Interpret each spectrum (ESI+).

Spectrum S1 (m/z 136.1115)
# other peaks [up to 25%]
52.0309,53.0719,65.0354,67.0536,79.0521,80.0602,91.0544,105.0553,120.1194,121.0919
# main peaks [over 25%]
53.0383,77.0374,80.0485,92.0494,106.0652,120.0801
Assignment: Composition C9H14N+; not identified further. (p = 1.00). RT 1116 s.
Peak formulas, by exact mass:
53.0383 C4H5+
67.0536 C5H7+
80.0485 C5H6N+
91.0544 C7H7+
92.0494 C6H6N+
106.0652 C7H8N+
120.0801 C8H10N+

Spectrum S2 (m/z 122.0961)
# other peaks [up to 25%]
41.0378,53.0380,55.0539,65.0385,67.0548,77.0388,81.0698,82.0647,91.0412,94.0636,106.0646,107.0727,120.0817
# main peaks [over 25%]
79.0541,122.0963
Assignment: C8H12N+; most likely C8H11N as [M+H]+. No structure assigned. (p = 0.99). RT 1126 s.
Peak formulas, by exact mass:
41.0378 C3H5+
53.0380 C4H5+
55.0539 C4H7+
67.0548 C5H7+
77.0388 C6H5+
79.0541 C6H7+
81.0698 C6H9+
106.0646 C7H8N+
107.0727 C7H9N+•
122.0963 C8H12N+ precursor
Ranked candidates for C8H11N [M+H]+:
2,4,6-Trimethylpyridine, Cc1cc(C)nc(C)c1: 0.48
2,3,6-trimethylpyridine, Cc1ccc(C)c(C)n1: 0.06
none of these: 0.46

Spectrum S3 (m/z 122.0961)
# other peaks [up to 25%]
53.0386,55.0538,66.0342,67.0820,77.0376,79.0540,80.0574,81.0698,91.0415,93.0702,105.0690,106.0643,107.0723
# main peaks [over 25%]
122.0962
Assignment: Composition C8H12N+; not identified further. Class: Pyridines and derivatives. (p = 1.00). RT 1122 s.
Peak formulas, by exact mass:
53.0386 C4H5+
55.0538 C4H7+
66.0342 C4H4N+
77.0376 C6H5+
79.0540 C6H7+
81.0698 C6H9+
93.0702 C7H9+
105.0690 C8H9+
106.0643 C7H8N+
107.0723 C7H9N+•
122.0962 C8H12N+ precursor

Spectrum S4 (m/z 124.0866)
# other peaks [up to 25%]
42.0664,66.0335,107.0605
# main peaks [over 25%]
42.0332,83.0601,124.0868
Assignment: Composition C6H10N3+; not identified further. (p = 1.00). RT 1126 s.
Peak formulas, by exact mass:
42.0332 C2H4N+
66.0335 C4H4N+
83.0601 C4H7N2+
107.0605 C6H7N2+
124.0868 C6H10N3+ precursor

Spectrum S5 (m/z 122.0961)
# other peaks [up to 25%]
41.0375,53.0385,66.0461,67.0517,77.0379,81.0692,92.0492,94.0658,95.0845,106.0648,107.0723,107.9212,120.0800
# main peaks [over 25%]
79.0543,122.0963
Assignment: Composition C8H12N+; not identified further. Class: Pyridines and derivatives. (p = 1.00). RT 1128 s.
Peak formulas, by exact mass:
53.0385 C4H5+
77.0379 C6H5+
79.0543 C6H7+
81.0692 C6H9+
106.0648 C7H8N+
107.0723 C7H9N+•
122.0963 C8H12N+ precursor

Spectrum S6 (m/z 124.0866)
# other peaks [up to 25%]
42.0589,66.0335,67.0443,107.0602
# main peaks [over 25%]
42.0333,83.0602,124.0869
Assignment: Composition C6H10N3+; not identified further. (p = 1.00). RT 1120 s.
Peak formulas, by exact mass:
42.0333 C2H4N+
66.0335 C4H4N+
83.0602 C4H7N2+
107.0602 C6H7N2+
124.0869 C6H10N3+ precursor

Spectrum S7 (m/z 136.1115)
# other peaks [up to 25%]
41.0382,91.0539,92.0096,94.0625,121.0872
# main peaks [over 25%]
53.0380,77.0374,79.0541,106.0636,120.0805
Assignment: Composition C9H14N+; not identified further. (p = 1.00). RT 1123 s.
Peak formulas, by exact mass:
41.0382 C3H5+
53.0380 C4H5+
79.0541 C6H7+
91.0539 C7H7+
120.0805 C8H10N+

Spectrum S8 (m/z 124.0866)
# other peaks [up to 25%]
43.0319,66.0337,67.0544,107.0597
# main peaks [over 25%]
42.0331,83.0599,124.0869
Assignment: Composition C6H10N3+; not identified further. (p = 1.00). RT 1128 s.
Peak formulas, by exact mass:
42.0331 C2H4N+
83.0599 C4H7N2+
107.0597 C6H7N2+
124.0869 C6H10N3+ precursor

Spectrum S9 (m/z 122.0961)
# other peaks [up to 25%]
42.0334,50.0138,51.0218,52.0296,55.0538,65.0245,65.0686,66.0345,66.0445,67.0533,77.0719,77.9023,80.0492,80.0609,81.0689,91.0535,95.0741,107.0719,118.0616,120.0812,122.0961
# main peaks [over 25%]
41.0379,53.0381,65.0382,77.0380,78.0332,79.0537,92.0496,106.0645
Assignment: C8H12N+; most likely C8H11N as [M+H]+. No structure assigned. Class: Pyridines and derivatives. (p = 0.98). RT 1119 s.
Peak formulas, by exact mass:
41.0379 C3H5+
42.0334 C2H4N+
53.0381 C4H5+
55.0538 C4H7+
65.0382 C5H5+
66.0345 C4H4N+
67.0533 C5H7+
77.0380 C6H5+
78.0332 C5H4N+
79.0537 C6H7+
80.0492 C5H6N+
81.0689 C6H9+
91.0535 C7H7+
92.0496 C6H6N+
106.0645 C7H8N+
122.0961 C8H12N+ precursor
Ranked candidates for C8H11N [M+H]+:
2,4,6-Trimethylpyridine, Cc1cc(C)nc(C)c1: 0.28
2,3,6-trimethylpyridine, Cc1ccc(C)c(C)n1: 0.06
2,3,5-Trimethylpyridine, Cc1cnc(C)c(C)c1: 0.04
none of these: 0.62

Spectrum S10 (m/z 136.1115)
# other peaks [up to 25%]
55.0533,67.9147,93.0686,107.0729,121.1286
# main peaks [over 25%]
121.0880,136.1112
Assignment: Composition C9H14N+; not identified further. (p = 1.00). RT 1124 s.
Peak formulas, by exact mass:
121.0880 C8H11N+•
136.1112 C9H14N+ precursor

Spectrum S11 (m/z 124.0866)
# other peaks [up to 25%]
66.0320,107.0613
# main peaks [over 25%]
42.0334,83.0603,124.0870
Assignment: Composition C6H10N3+; not identified further. (p = 1.00). RT 1121 s.
Peak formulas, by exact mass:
42.0334 C2H4N+
83.0603 C4H7N2+
124.0870 C6H10N3+ precursor

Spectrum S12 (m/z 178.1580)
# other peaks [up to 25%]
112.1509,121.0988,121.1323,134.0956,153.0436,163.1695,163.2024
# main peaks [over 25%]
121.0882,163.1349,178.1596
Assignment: C12H20N+; most likely C12H19N as [M+H]+. No structure assigned. (p = 0.93). RT 1123 s.
Peak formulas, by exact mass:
121.0882 C8H11N+•
134.0956 C9H12N+
163.1349 C11H17N+•
178.1596 C12H20N+ precursor
Ranked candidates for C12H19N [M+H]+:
4-butyl-N,N-dimethylaniline, CCCCc1ccc(N(C)C)cc1: 0.17
1-methyl-5-propan-2-yl-2-propylidenepyridine, CCC=C1C=CC(C(C)C)=CN1C: 0.09
5-ethyl-N-methyl-2-propan-2-ylaniline, CCc1ccc(C(C)C)c(NC)c1: 0.05
none of these: 0.69

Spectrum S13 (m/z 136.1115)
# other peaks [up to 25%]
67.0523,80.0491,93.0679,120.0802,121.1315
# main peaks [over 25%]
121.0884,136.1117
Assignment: Composition C9H14N+; not identified further. (p = 1.00). RT 1127 s.
Peak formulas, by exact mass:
80.0491 C5H6N+
120.0802 C8H10N+
121.0884 C8H11N+•
136.1117 C9H14N+ precursor

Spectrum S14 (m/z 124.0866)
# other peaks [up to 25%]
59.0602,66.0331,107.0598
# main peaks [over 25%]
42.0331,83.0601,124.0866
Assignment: Composition C6H10N3+; not identified further. (p = 1.00). RT 1118 s.
Peak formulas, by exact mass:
42.0331 C2H4N+
66.0331 C4H4N+
83.0601 C4H7N2+
107.0598 C6H7N2+
124.0866 C6H10N3+ precursor

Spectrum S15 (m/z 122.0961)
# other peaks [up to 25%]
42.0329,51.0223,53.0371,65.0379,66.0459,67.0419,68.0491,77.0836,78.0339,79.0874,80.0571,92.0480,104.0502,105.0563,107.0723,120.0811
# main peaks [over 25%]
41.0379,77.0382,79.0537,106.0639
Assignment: Composition C8H12N+; not identified further. Class: Pyridines and derivatives. (p = 1.00). RT 1126 s.
Peak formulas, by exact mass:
41.0379 C3H5+
42.0329 C2H4N+
51.0223 C4H3+
65.0379 C5H5+
77.0382 C6H5+
78.0339 C5H4N+
79.0537 C6H7+

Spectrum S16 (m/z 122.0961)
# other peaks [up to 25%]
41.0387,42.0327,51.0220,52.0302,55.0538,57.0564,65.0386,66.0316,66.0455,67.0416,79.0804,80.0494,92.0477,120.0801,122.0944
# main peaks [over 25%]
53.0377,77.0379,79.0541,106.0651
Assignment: C8H12N+; most likely C8H11N as [M+H]+. No structure assigned. Class: Pyridines and derivatives. (p = 0.99). RT 1122 s.
Peak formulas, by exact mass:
41.0387 C3H5+
51.0220 C4H3+
53.0377 C4H5+
55.0538 C4H7+
65.0386 C5H5+
77.0379 C6H5+
79.0541 C6H7+
80.0494 C5H6N+
106.0651 C7H8N+
Ranked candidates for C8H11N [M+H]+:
2,4,6-Trimethylpyridine, Cc1cc(C)nc(C)c1: 0.28
2,3,6-trimethylpyridine, Cc1ccc(C)c(C)n1: 0.06
2,3,5-Trimethylpyridine, Cc1cnc(C)c(C)c1: 0.04
none of these: 0.62

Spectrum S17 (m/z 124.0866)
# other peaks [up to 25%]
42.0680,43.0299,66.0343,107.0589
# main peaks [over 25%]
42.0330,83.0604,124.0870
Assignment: Composition C6H10N3+; not identified further. (p = 1.00). RT 1123 s.
Peak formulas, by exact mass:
42.0330 C2H4N+
66.0343 C4H4N+
83.0604 C4H7N2+
124.0870 C6H10N3+ precursor

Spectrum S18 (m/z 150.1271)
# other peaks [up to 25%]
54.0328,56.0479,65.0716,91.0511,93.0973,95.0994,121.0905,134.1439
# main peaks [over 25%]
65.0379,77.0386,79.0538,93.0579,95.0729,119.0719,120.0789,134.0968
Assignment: Composition C10H16N+; not identified further. (p = 0.99). RT 1125 s.
Peak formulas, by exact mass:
54.0328 C3H4N+
65.0379 C5H5+
77.0386 C6H5+
79.0538 C6H7+
93.0579 C6H7N+•
134.0968 C9H12N+

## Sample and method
Sample origin: Aspergillus section Flavi
Instrument: Agilent Quadrupole Time-of-Flight LC/MS
Extract: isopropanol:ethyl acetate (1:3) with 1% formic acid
Material: agar culture plugs
Time: 7 days
Medium: Czapek yeast agar (CYA)
Study: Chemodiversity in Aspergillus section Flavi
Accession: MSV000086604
